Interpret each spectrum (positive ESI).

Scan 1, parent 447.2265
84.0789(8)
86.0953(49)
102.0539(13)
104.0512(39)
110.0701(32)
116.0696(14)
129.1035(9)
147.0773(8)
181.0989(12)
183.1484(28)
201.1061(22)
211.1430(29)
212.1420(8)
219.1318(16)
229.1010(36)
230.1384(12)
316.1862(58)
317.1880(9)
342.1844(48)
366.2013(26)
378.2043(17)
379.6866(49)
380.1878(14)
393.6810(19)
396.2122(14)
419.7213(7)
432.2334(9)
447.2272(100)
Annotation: C19H35N4O6S+; most likely C19H34N4O6S as [M+H]+. No structure assigned. Estimated probability 0.96. RT 2.0 min.
Candidates for C19H34N4O6S [M+H]+, with the chance of each: 0.08 CSCCC(N)C(=O)N1CCCC1C(=O)NC(CC(C)C)C(=O)NC(CO)C(=O)O (in silico); 0.07 CCC(C)C(NC(=O)C1CCCN1C(=O)C(N)CCSC)C(=O)NC(CO)C(=O)O (in silico); 0.85 something else
Peak formulas, by exact mass: 84.0789 C5H10N+; 86.0953 C5H12N+; 102.0539 C4H8NO2+; 104.0512 C4H10NS+; 110.0701 C5H8N3+; 116.0696 C5H10NO2+; 129.1035 C6H13N2O+; 147.0773 C5H11N2O3+; 183.1484 C10H19N2O+; 201.1061 C9H17N2OS+; 211.1430 C11H19N2O2+; 212.1420 C15H18N+; 219.1318 C9H19N2O4+; 230.1384 C11H20NO4+; 342.1844 C16H28N3O3S+; 447.2272 C19H35N4O6S+ (precursor)

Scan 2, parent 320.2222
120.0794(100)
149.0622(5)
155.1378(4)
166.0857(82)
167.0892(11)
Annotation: Neutral formula C19H29NO3 ([M+H]+); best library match Phe-C10:0, SMILES CCCCCCCCCC(=O)NC(Cc1ccccc1)C(=O)O. A positional isomer or stereoisomer could give the same spectrum. RT 4.5 min.
Peak formulas, by exact mass: 120.0794 C8H10N+ phenylalanine immonium; 166.0857 C9H12NO2+ (*NC(Cc1ccccc1)C(=O)O)

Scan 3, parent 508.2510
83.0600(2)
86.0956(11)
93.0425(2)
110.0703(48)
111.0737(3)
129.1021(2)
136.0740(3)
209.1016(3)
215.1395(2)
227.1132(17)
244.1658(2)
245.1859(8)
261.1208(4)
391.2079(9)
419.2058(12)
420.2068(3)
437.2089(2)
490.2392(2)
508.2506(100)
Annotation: C22H34N7O7+; most likely C22H33N7O7 as [M+H]+. No structure assigned. Likely class: Polypeptides. Estimated probability 0.92. RT 1.5 min.
Candidates for C22H33N7O7 [M+H]+, with the chance of each: 0.21 CCC(C)C(NC(=O)CNC(=O)C1CCC(=O)N1)C(=O)NC(Cc1cnc[nH]1)C(=O)NC(C)C(=O)O (in silico); 0.79 something else
Peak formulas, by exact mass: 83.0600 C4H7N2+; 86.0956 C5H12N+; 110.0703 C5H8N3+; 129.1021 C6H13N2O+; 215.1395 C10H19N2O3+; 244.1658 C11H22N3O3+; 245.1859 C12H25N2O3+; 391.2079 C18H27N6O4+; 437.2089 C19H29N6O6+ loss of C3H5NO; 490.2392 C22H32N7O6+ loss of H2O; 508.2506 C22H34N7O7+ (precursor)

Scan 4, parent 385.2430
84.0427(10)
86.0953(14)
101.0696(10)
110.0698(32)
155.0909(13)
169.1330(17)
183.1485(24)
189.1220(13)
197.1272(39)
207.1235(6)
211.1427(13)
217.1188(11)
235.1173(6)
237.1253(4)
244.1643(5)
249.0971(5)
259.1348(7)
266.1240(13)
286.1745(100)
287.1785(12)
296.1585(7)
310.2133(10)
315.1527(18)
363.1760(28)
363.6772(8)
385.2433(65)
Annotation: C18H33N4O5+; most likely C18H32N4O5 as [M+H]+. No structure assigned. Likely class: Polypeptides. Estimated probability 0.97. RT 1.7 min.
Candidates for C18H32N4O5 [M+H]+, with the chance of each: 0.15 CC(C)CC(NC(=O)C1CCCN1C(=O)C(N)C(C)C)C(=O)NCC(=O)O (in silico); 0.04 CCC(C)C(NC(=O)C1CCCN1C(=O)C(N)C(C)C)C(=O)NCC(=O)O (in silico); 0.81 something else
Peak formulas, by exact mass: 86.0953 C5H12N+; 101.0696 C4H9N2O+; 110.0698 C5H8N3+; 155.0909 C6H11N4O+; 169.1330 C9H17N2O+; 183.1485 C10H19N2O+; 189.1220 C8H17N2O3+; 197.1272 C10H17N2O2+; 211.1427 C11H19N2O2+; 217.1188 C9H17N2O4+; 244.1643 C11H22N3O3+; 259.1348 C16H19O3+; 286.1745 C13H24N3O4+ loss of C5H9NO; 296.1585 C14H22N3O4+ loss of C4H11NO; 310.2133 C16H28N3O3+ loss of C2H5NO2; 385.2433 C18H33N4O5+ (precursor)

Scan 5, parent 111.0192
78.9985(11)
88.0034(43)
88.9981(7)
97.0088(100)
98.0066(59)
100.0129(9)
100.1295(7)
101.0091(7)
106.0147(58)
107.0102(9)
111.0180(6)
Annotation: Unknown. RT 8.5 min.

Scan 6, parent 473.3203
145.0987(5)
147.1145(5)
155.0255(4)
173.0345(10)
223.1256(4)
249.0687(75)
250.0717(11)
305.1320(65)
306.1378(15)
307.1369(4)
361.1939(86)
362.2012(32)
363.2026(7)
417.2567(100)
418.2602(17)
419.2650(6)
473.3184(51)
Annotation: C29H46O3P+; most likely C29H45O3P as [M+H]+. No structure assigned. Likely class: Benzene and substituted derivatives. Estimated probability 0.91. RT 7.6 min.
Candidates for C29H45O3P [M+H]+, with the chance of each: 0.25 CC(C)(C)c1ccc(OP(C)(=O)Oc2ccc(C(C)(C)C)cc2C(C)(C)C)c(C(C)(C)C)c1; 0.14 bis(2,4-ditert-butylphenyl) methyl phosphite, COP(Oc1ccc(C(C)(C)C)cc1C(C)(C)C)Oc1ccc(C(C)(C)C)cc1C(C)(C)C; 0.11 Cc1cc(C(C)(C)C)c(OP(O)Oc2ccc(C(C)(C)C)cc2C(C)(C)C)c(C(C)(C)C)c1; 0.50 something else
Peak formulas, by exact mass: 173.0345 C7H10O3P+; 305.1320 C17H22O3P+; 361.1939 C21H30O3P+; 417.2567 C25H38O3P+ loss of C4H8; 473.3184 C29H46O3P+ (precursor)

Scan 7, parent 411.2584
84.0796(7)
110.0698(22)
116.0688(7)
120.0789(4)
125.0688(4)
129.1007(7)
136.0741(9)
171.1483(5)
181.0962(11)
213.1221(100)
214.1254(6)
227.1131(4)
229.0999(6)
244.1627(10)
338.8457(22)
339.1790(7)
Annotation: C20H35N4O5+; most likely C20H34N4O5 as [M+H]+. No structure assigned. Likely class: Polypeptides. Estimated probability 0.93. RT 1.7 min.
Candidates for C20H34N4O5 [M+H]+, with the chance of each: 0.20 CC(C)C(N)C(=O)NC(C(=O)N1CCCC1C(=O)N1CCCC1C(=O)O)C(C)C; 0.80 something else
Peak formulas, by exact mass: 84.0796 C5H10N+; 110.0698 C5H8N3+; 120.0789 C8H10N+; 129.1007 C6H13N2O+; 171.1483 C9H19N2O+; 181.0962 C9H13N2O2+; 213.1221 C10H17N2O3+; 227.1131 C9H15N4O3+; 244.1627 C11H22N3O3+

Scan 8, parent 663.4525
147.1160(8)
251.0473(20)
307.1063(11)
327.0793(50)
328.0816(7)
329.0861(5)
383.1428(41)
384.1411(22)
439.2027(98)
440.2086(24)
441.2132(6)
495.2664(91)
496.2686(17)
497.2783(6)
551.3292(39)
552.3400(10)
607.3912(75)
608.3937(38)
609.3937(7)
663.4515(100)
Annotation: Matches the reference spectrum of Tris(2,4-di-tert-butylphenyl)phosphate. Formula C42H63O4P, ion [M+H]+, structure c1(OP(=O)(Oc2ccc(C(C)(C)C)cc2C(C)(C)C)Oc2ccc(C(C)(C)C)cc2C(C)(C)C)ccc(C(C)(C)C)cc1C(C)(C)C. A positional isomer or stereoisomer could give the same spectrum. (Organic acids and derivatives / Organic phosphoric acids and derivatives). RT 9.5 min.
Peak formulas, by exact mass: 383.1428 C22H24O4P+; 439.2027 C26H32O4P+; 495.2664 C30H40O4P+; 497.2783 C30H42O4P+; 551.3292 C34H48O4P+; 607.3912 C38H56O4P+ loss of C4H8; 663.4515 C42H64O4P+ (precursor)

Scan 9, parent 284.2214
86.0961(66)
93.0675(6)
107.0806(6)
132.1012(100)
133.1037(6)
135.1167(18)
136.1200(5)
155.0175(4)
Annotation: Composition C16H30NO3+; not identified further. Likely class: Carboxylic acids and derivatives. Estimated probability 1.00. RT 4.1 min.
Peak formulas, by exact mass: 86.0961 C5H12N+; 132.1012 C6H14NO2+; 135.1167 C10H15+

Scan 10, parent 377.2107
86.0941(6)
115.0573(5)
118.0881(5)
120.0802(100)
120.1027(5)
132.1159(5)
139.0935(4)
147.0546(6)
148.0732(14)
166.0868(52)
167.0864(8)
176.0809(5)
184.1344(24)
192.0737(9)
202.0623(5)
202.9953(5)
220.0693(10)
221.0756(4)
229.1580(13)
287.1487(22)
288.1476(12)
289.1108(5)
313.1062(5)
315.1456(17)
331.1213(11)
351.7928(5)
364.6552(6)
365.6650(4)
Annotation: Unknown. RT 3.6 min.

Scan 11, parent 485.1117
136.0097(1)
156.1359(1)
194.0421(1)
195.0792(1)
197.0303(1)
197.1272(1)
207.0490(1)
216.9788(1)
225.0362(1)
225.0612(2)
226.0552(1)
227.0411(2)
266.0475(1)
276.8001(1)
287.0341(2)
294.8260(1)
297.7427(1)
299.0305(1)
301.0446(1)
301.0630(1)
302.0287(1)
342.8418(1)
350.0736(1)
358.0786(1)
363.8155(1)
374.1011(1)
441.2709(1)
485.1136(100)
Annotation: Composition C23H21F3N2NaO3S+; not identified further. Another ion of the same compound would help confirm this. Estimated probability 0.90. RT 5.9 min.
Peak formulas, by exact mass: 302.0287 C15H9FNO3S+; 485.1136 C23H21F3N2NaO3S+ (precursor)

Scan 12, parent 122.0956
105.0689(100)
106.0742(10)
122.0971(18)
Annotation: Composition C8H12N+; not identified further. Likely class: Benzene and substituted derivatives. Estimated probability 1.00. RT 5.7 min.
Peak formulas, by exact mass: 105.0689 C8H9+ loss of NH3; 122.0971 C8H12N+ (precursor)

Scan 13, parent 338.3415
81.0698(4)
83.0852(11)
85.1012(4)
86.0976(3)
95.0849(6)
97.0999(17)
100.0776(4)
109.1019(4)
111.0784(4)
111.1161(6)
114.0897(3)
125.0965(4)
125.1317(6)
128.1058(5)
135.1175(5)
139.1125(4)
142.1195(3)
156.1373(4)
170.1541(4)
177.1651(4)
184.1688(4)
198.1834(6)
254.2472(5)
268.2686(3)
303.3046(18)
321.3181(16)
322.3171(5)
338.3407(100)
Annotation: C22H44NO+; most likely C22H43NO as [M+H]+. No structure assigned. Likely class: Fatty Acyls. Estimated probability 0.97. RT 7.8 min.
Peak formulas, by exact mass: 81.0698 C6H9+; 83.0852 C6H11+; 85.1012 C6H13+; 86.0976 C5H12N+; 95.0849 C7H11+; 97.0999 C7H13+; 109.1019 C8H13+; 111.1161 C8H15+; 114.0897 C6H12NO+; 125.0965 C8H13O+; 125.1317 C9H17+; 128.1058 C7H14NO+; 135.1175 C10H15+; 139.1125 C9H15O+; 156.1373 C9H18NO+; 170.1541 C10H20NO+; 177.1651 C13H21+; 184.1688 C11H22NO+; 198.1834 C12H24NO+; 254.2472 C16H32NO+ loss of C6H12; 303.3046 C22H39+ loss of H2O + NH3; 338.3407 C22H44NO+ (precursor)

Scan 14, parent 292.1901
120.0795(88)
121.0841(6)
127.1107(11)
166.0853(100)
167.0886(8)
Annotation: Putatively Phe-C8:0 (C17H25NO3, [M+H]+): C(CCCCCC)C(=O)NC(Cc1ccccc1)C(=O)O A positional isomer or stereoisomer could give the same spectrum. RT 3.8 min.
Peak formulas, by exact mass: 120.0795 C8H10N+ phenylalanine immonium; 127.1107 C8H15O+ (*C(=O)CCCCCCC); 166.0853 C9H12NO2+ (*NC(Cc1ccccc1)C(=O)O)

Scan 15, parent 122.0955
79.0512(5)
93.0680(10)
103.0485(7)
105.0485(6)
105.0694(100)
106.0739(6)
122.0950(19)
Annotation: Composition C8H12N+; not identified further. Likely class: Benzene and substituted derivatives. Estimated probability 1.00. RT 7.2 min.
Peak formulas, by exact mass: 93.0680 C7H9+ loss of CH3N; 105.0694 C8H9+ loss of NH3; 122.0950 C8H12N+ (precursor)

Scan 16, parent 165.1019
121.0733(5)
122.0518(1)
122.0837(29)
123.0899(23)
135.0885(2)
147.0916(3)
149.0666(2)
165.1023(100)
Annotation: C9H13N2O+; most likely C9H12N2O as [M+H]+. No structure assigned. Likely class: Diazines. Estimated probability 0.97. RT 1.8 min.
Peak formulas, by exact mass: 123.0899 C7H11N2+ loss of C2H2O; 147.0916 C9H11N2+ loss of H2O; 165.1023 C9H13N2O+ (precursor)

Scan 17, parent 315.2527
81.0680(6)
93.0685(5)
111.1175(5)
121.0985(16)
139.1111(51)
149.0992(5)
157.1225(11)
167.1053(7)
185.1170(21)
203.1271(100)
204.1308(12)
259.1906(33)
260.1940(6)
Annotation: Neutral formula C18H34O4 ([M+H]+); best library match Dibutyl sebacate, SMILES CCCCOC(=O)CCCCCCCCC(=O)OCCCC. Belongs to Lipids and lipid-like molecules / Fatty Acyls. RT 6.3 min.
Peak formulas, by exact mass: 81.0680 C6H9+; 93.0685 C7H9+; 111.1175 C8H15+; 139.1111 C9H15O+; 157.1225 C9H17O2+ (*CCCCC(=O)OCCCC); 167.1053 C10H15O2+; 185.1170 C10H17O3+; 203.1271 C10H19O4+; 259.1906 C14H27O4+ (*OC(=O)CCCCCCCCC(=O)OCCCC)

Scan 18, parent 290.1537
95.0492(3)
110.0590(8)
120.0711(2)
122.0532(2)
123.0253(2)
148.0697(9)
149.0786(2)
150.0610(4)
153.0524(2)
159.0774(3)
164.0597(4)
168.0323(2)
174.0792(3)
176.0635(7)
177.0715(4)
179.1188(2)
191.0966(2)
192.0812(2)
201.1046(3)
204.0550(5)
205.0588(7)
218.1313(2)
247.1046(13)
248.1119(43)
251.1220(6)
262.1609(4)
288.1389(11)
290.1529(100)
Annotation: Unknown. RT 3.2 min.

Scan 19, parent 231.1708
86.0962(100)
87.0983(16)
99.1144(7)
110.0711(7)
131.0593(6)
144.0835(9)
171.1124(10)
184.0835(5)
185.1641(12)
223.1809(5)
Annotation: C11H23N2O3+; most likely C11H22N2O3 as [M+H]+. No structure assigned. Likely class: Carboxylic acids and derivatives. Estimated probability 0.94. RT 6.9 min.
Candidates for C11H22N2O3 [M+H]+, with the chance of each: 0.30 CCCCNCC(=O)NC(C(=O)O)C(C)C; 0.12 Leucylvaline, CC(C)CC(N)C(=O)NC(C(=O)O)C(C)C; 0.07 H-Ile-Val-OH, CCC(C)C(N)C(=O)NC(C(=O)O)C(C)C; 0.04 Valylleucine, CC(C)CC(NC(=O)C(N)C(C)C)C(=O)O; 0.47 something else
Peak formulas, by exact mass: 86.0962 C5H12N+; 171.1124 C8H15N2O2+ loss of C3H8O; 185.1641 C10H21N2O+ loss of CH2O2

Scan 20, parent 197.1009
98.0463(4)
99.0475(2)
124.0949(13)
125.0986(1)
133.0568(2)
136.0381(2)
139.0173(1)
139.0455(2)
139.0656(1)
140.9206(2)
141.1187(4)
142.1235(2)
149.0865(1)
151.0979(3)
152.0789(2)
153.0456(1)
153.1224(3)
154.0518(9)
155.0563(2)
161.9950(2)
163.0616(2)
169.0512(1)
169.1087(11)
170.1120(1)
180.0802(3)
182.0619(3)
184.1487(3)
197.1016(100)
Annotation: Unknown. RT 3.2 min.

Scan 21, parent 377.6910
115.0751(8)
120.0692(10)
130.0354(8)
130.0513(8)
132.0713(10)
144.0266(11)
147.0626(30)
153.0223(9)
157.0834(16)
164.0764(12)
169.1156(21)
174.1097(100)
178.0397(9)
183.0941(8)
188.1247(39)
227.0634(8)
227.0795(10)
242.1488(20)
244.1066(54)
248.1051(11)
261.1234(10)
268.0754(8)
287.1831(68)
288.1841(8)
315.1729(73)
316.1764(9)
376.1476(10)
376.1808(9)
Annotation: No annotation. RT 3.3 min.

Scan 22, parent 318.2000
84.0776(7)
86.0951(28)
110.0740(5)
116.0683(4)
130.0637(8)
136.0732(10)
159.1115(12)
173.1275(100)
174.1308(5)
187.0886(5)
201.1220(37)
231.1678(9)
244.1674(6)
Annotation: C14H28N3O5+; most likely C14H27N3O5 as [M+H]+. No structure assigned. Likely class: Carboxylic acids and derivatives. Estimated probability 0.96. RT 1.7 min.
Candidates for C14H27N3O5 [M+H]+, with the chance of each: 0.19 Ser-Leu-Val, CC(C)CC(NC(=O)C(N)CO)C(=O)NC(C(=O)O)C(C)C; 0.11 Ser-Ile-Val, CCC(C)C(NC(=O)C(N)CO)C(=O)NC(C(=O)O)C(C)C; 0.70 something else
Peak formulas, by exact mass: 86.0951 C5H12N+; 130.0637 C9H8N+; 159.1115 C7H15N2O2+; 173.1275 C8H17N2O2+; 201.1220 C9H17N2O3+; 231.1678 C11H23N2O3+ loss of C3H5NO2

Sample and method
Organism or sample type: Enterococcus faecalis
MS platform: maXis 4G
Medium: tryptic soy broth
Extract: solid-phase extraction, methanol eluate
Material: culture supernatant
Title: AMG Bloom Attack
Tags: bacteria, cultures, bloom
Accession: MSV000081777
